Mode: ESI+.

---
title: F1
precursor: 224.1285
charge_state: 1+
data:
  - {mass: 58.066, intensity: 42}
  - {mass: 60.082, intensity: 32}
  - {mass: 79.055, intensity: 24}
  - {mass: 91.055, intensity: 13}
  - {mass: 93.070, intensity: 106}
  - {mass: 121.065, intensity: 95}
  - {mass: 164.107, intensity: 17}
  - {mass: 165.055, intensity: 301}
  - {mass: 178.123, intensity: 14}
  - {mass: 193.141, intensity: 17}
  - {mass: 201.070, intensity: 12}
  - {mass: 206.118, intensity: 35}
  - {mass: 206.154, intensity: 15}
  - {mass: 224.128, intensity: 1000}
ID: Ion formula C12H18NO3+; adduct and structure open. (p = 1.00). Observed at 6.9 min.
Peaks:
m/z 58.066 C3H8N+
m/z 60.082 C3H10N+
m/z 79.055 C6H7+
m/z 91.055 C7H7+
m/z 93.070 C7H9+
m/z 121.065 C8H9O+
m/z 164.107 C10H14NO+ loss of C2H4O2
m/z 165.055 C9H9O3+ loss of C3H9N
m/z 178.123 C11H16NO+ loss of CH2O2
m/z 206.118 C12H16NO2+ loss of H2O
m/z 224.128 C12H18NO3+ precursor

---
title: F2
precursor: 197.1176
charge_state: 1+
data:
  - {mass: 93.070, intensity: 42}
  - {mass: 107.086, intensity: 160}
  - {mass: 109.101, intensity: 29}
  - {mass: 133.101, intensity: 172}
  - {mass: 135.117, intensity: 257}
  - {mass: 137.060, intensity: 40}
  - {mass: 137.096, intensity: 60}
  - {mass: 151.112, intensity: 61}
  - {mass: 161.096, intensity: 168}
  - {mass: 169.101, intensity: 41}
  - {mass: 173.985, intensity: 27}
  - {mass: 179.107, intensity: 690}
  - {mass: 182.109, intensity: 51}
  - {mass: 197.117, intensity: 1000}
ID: Putatively Loliolide (C11H16O3, [M+H]+): CC1(C)CC(O)CC2(C)OC(=O)C=C12. (Organoheterocyclic compounds > Benzofurans). Observed at 7.0 min.
Peaks:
m/z 93.070 C7H9+
m/z 107.086 C8H11+ loss of C3H6O3
m/z 109.101 C8H13+ loss of C3H4O3
m/z 133.101 C10H13+ loss of CH2O2 + H2O
m/z 135.117 C10H15+ loss of CH2O3
m/z 137.060 C8H9O2+ loss of C3H8O
m/z 137.096 C9H13O+ loss of C2H4O2
m/z 151.112 C10H15O+ loss of CH2O2
m/z 161.096 C11H13O+ loss of 2 H2O
m/z 179.107 C11H15O2+ loss of H2O
m/z 197.117 C11H17O3+ precursor

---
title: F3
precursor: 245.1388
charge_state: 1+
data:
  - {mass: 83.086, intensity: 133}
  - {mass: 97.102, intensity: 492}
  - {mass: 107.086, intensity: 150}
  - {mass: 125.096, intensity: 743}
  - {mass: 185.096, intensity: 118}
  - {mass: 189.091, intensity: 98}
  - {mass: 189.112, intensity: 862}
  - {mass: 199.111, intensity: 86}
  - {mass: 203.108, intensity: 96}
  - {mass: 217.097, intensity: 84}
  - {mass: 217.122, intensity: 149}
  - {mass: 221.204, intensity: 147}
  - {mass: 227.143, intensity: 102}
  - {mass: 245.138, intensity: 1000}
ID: Ion formula C12H21O5+; adduct and structure open. (p = 0.98). Observed at 6.6 min.
Peaks:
m/z 83.086 C6H11+
m/z 97.102 C7H13+
m/z 107.086 C8H11+
m/z 125.096 C8H13O+
m/z 189.112 C9H17O4+ loss of C3H4O
m/z 245.138 C12H21O5+ precursor

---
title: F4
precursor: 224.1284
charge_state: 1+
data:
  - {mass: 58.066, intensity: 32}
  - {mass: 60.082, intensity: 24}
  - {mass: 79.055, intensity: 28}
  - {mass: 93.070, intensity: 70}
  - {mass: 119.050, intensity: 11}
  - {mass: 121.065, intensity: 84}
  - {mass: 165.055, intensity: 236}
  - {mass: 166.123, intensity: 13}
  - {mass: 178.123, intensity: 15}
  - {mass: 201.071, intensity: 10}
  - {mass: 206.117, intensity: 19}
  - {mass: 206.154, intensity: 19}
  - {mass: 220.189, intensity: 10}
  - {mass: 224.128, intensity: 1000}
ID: Ion formula C12H18NO3+; adduct and structure open. (p = 1.00). Observed at 6.8 min.
Peaks:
m/z 58.066 C3H8N+
m/z 60.082 C3H10N+
m/z 79.055 C6H7+
m/z 93.070 C7H9+
m/z 119.050 C8H7O+
m/z 121.065 C8H9O+
m/z 165.055 C9H9O3+ loss of C3H9N
m/z 166.123 C10H16NO+ loss of C2H2O2
m/z 178.123 C11H16NO+ loss of CH2O2
m/z 206.117 C12H16NO2+ loss of H2O
m/z 224.128 C12H18NO3+ precursor

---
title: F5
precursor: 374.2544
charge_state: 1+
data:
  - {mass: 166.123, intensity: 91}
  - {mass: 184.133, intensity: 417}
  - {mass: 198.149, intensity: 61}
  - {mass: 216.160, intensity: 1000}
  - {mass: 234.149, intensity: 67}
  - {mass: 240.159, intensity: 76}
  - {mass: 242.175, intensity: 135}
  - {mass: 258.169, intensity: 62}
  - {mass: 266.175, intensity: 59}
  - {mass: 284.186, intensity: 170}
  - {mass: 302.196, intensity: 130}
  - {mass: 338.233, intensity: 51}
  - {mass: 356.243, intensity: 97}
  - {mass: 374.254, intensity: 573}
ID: Likely formula C19H35NO6 ([M+H]+, ion C19H36NO6+). (p = 0.88). Observed at 6.7 min.
Peaks:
m/z 166.123 C10H16NO+
m/z 184.133 C10H18NO2+
m/z 198.149 C11H20NO2+
m/z 216.160 C11H22NO3+
m/z 242.175 C13H24NO3+
m/z 284.186 C15H26NO4+ loss of C4H10O2
m/z 302.196 C15H28NO5+ loss of C4H8O
m/z 338.233 C19H32NO4+ loss of 2 H2O
m/z 356.243 C19H34NO5+ loss of H2O
m/z 374.254 C19H36NO6+ precursor

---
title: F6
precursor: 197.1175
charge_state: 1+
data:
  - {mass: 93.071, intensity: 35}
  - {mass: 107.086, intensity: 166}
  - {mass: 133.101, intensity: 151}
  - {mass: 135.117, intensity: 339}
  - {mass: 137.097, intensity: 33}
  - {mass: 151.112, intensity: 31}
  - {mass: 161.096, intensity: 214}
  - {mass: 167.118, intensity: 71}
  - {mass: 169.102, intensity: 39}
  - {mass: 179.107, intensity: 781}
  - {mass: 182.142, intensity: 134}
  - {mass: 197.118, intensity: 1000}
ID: Putatively Loliolide (C11H16O3, [M+H]+): CC1(C)CC(O)CC2(C)OC(=O)C=C12. Observed at 6.9 min.
Peaks:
m/z 93.071 C7H9+
m/z 107.086 C8H11+ loss of C3H6O3
m/z 133.101 C10H13+ loss of CH2O2 + H2O
m/z 135.117 C10H15+ loss of CH2O3
m/z 137.097 C9H13O+ loss of C2H4O2
m/z 151.112 C10H15O+ loss of CH2O2
m/z 161.096 C11H13O+ loss of 2 H2O
m/z 179.107 C11H15O2+ loss of H2O
m/z 197.118 C11H17O3+ precursor

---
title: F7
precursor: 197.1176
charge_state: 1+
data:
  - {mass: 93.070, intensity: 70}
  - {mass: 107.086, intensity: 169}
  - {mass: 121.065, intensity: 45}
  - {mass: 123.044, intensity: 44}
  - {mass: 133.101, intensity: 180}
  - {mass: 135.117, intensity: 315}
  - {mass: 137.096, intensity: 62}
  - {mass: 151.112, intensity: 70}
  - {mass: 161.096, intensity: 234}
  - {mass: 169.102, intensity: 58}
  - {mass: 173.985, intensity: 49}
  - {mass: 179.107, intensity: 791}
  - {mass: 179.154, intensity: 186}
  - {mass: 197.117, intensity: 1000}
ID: Tentative: Loliolide (C11H16O3, [M+H]+), CC1(C)CC(O)CC2(C)OC(=O)C=C12, or a close isomer. Compound class: Organoheterocyclic compounds / Benzofurans. Observed at 6.6 min.
Peaks:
m/z 93.070 C7H9+
m/z 107.086 C8H11+ loss of C3H6O3
m/z 121.065 C8H9O+ loss of C3H8O2
m/z 123.044 C7H7O2+ loss of C4H10O
m/z 133.101 C10H13+ loss of CH2O2 + H2O
m/z 135.117 C10H15+ loss of CH2O3
m/z 137.096 C9H13O+ loss of C2H4O2
m/z 151.112 C10H15O+ loss of CH2O2
m/z 161.096 C11H13O+ loss of 2 H2O
m/z 179.107 C11H15O2+ loss of H2O
m/z 197.117 C11H17O3+ precursor

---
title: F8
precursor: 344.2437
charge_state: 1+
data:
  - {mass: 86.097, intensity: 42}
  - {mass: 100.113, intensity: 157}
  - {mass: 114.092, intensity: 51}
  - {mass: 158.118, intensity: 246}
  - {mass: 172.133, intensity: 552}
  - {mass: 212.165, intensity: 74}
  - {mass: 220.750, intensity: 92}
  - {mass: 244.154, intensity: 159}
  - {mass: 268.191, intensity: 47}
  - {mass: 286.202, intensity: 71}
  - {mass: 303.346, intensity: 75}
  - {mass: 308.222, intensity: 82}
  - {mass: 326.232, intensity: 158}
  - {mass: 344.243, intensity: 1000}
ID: Ion formula C18H34NO5+; adduct and structure open. (p = 0.91). Observed at 6.6 min.
Structure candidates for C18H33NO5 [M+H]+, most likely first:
O=C(CCCCO)CCCCC=CCCC1NC(CO)C(O)C1O: 10%
O=C(CCCCO)CCCCCC=CCC1NC(CO)C(O)C1O: 5%
CC(=O)N(CCC1(C)COC(C)(C)O1)CCC1(C)COC(C)(C)O1: 5%
something else: 80%
Peaks:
m/z 86.097 C5H12N+
m/z 100.113 C6H14N+
m/z 114.092 C6H12NO+
m/z 158.118 C8H16NO2+
m/z 172.133 C9H18NO2+
m/z 212.165 C12H22NO2+
m/z 244.154 C12H22NO4+
m/z 268.191 C15H26NO3+ loss of C3H8O2
m/z 286.202 C15H28NO4+ loss of C3H6O
m/z 344.243 C18H34NO5+ precursor

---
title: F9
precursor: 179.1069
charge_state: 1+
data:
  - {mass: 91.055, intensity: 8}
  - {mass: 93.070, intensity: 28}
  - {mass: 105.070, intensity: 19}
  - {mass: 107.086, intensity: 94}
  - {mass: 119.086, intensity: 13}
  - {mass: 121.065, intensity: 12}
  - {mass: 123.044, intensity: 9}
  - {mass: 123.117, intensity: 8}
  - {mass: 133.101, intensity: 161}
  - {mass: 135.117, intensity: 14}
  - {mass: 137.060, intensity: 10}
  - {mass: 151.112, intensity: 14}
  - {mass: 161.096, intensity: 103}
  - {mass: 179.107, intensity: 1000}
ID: Ion formula C11H15O2+; adduct and structure open. (p = 1.00). Observed at 6.8 min.
Peaks:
m/z 91.055 C7H7+ loss of C4H8O2
m/z 93.070 C7H9+ loss of C4H6O2
m/z 105.070 C8H9+ loss of C3H6O2
m/z 107.086 C8H11+ loss of C3H4O2
m/z 119.086 C9H11+ loss of C2H4O2
m/z 121.065 C8H9O+ loss of C3H6O
m/z 123.044 C7H7O2+ loss of C4H8
m/z 123.117 C9H15+ loss of C2O2
m/z 133.101 C10H13+ loss of CH2O2
m/z 135.117 C10H15+ loss of CO2
m/z 137.060 C8H9O2+ loss of C3H6
m/z 151.112 C10H15O+ loss of CO
m/z 161.096 C11H13O+ loss of H2O
m/z 179.107 C11H15O2+ precursor

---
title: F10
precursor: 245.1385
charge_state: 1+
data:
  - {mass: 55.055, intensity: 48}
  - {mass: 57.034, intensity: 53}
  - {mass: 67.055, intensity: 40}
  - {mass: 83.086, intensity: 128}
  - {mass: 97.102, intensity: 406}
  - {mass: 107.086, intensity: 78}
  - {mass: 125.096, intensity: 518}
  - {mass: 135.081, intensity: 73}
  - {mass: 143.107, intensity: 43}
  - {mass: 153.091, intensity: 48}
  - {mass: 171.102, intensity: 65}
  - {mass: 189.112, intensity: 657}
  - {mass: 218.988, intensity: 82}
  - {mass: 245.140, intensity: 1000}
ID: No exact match. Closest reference: Diethyl 2-methyl-3-oxosuccinate, CCOC(=O)C(=O)C(C)C(=O)OCC ([M+H]+ 203.0914), shifted by +42.0470 (+C3H6). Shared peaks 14, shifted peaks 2. That gives C12H20O5 ([M+H]+). Treat the relationship as a lead only. Observed at 6.8 min.
Peaks:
m/z 55.055 C4H7+
m/z 57.034 C3H5O+
m/z 67.055 C5H7+
m/z 83.086 C6H11+
m/z 97.102 C7H13+
m/z 107.086 C8H11+
m/z 125.096 C8H13O+
m/z 135.081 C9H11O+
m/z 153.091 C9H13O2+ loss of C3H8O3
m/z 171.102 C9H15O3+ loss of C3H6O2
m/z 189.112 C9H17O4+ loss of C3H4O
m/z 245.140 C12H21O5+ precursor

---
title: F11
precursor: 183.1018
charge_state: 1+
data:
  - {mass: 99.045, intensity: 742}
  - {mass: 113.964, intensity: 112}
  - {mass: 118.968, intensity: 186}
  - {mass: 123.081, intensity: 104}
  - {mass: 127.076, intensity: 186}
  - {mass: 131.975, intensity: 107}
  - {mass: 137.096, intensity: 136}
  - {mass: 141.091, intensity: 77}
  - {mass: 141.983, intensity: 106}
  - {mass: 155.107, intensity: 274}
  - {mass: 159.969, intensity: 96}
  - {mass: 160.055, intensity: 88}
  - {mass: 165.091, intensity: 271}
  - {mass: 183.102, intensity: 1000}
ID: Ion formula C10H15O3+; adduct and structure open. (p = 1.00). Observed at 6.7 min.
Peaks:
m/z 99.045 C5H7O2+ loss of C5H8O
m/z 123.081 C8H11O+ loss of C2H4O2
m/z 127.076 C7H11O2+ loss of C3H4O
m/z 137.096 C9H13O+ loss of CH2O2
m/z 141.091 C8H13O2+ loss of C2H2O
m/z 155.107 C9H15O2+ loss of CO
m/z 165.091 C10H13O2+ loss of H2O
m/z 183.102 C10H15O3+ precursor

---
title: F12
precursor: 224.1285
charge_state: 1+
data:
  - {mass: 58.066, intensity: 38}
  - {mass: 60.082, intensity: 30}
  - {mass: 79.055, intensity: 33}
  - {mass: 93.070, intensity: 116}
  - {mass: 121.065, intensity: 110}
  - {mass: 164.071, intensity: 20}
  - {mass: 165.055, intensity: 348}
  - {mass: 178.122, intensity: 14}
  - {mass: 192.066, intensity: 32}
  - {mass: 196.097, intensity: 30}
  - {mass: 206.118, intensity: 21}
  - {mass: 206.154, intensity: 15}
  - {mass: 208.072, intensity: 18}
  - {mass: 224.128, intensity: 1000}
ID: Ion formula C12H18NO3+; adduct and structure open. (p = 1.00). Observed at 6.6 min.
Peaks:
m/z 58.066 C3H8N+
m/z 60.082 C3H10N+
m/z 79.055 C6H7+
m/z 93.070 C7H9+
m/z 121.065 C8H9O+
m/z 164.071 C9H10NO2+ loss of C3H8O
m/z 165.055 C9H9O3+ loss of C3H9N
m/z 196.097 C10H14NO3+ loss of C2H4
m/z 206.118 C12H16NO2+ loss of H2O
m/z 224.128 C12H18NO3+ precursor

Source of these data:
Listed for the study as a whole: Synechococcus, environmental samples
MS platform: Orbitrap QExactive HF
Preparation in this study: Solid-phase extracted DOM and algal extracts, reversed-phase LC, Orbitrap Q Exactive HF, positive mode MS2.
Material: algal extract
Project: DOM Interlab-LCMS 2021 - lab15
